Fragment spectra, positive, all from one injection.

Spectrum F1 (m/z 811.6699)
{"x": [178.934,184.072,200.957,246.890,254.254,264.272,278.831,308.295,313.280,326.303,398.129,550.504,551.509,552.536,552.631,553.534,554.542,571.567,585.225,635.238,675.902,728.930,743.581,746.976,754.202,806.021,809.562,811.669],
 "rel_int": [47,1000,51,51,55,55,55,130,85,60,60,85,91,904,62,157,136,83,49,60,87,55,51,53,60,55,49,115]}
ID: Fragments are those of a sphingomyelin. Mass fits SM 42:3;O2, C47H91N2O6P, as [M+H]+. Observed at 6.7 min.
Annotated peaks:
m/z 308.295 C20H38NO+
m/z 552.536 C35H70NO3+
m/z 811.669 C47H92N2O6P+ (precursor)

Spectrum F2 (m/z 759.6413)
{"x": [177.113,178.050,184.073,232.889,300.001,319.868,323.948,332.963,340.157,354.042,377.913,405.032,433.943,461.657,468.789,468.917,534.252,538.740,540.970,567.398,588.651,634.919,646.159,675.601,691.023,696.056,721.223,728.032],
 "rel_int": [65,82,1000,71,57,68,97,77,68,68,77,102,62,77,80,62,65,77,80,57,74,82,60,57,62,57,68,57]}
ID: Fragments are those of a sphingomyelin. Mass fits SM 38:1;O2, C43H87N2O6P, as [M+H]+. Sum composition; the individual chains are not resolved. Observed at 5.6 min.
Annotated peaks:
m/z 178.050 C9H8NO3+
m/z 184.073 C5H15NO4P+

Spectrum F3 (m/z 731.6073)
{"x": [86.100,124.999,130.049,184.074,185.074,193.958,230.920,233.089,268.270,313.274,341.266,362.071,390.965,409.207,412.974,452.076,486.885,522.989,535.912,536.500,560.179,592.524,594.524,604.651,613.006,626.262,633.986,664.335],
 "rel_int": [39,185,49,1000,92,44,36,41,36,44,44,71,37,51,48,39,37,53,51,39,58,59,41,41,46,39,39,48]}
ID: SM 36:1;O2, C41H83N2O6P, [M+H]+; sphingomyelin by its class-specific fragments. Sum composition; the individual chains are not resolved. Observed at 6.8 min.
Annotated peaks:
m/z 130.049 C5H8NO3+
m/z 184.074 C5H15NO4P+
m/z 233.089 C5H18N2O6P+
m/z 313.274 C19H37O3+

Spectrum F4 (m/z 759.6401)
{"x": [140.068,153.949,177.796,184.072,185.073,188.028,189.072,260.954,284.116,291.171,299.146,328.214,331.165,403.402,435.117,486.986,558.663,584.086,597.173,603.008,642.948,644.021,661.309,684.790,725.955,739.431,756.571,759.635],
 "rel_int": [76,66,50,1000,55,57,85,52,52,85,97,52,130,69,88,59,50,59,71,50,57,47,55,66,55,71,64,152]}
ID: sphingomyelin; SM 38:1;O2; C43H87N2O6P; [M+H]+. Sum composition; the individual chains are not resolved. Observed at 6.1 min.
Annotated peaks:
m/z 184.072 C5H15NO4P+
m/z 403.402 C27H51N2+
m/z 759.635 C43H88N2O6P+ (precursor)

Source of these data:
Instrument: impact
Method: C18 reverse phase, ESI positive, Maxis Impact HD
Run type: blank
Title: Malawi Legume Study
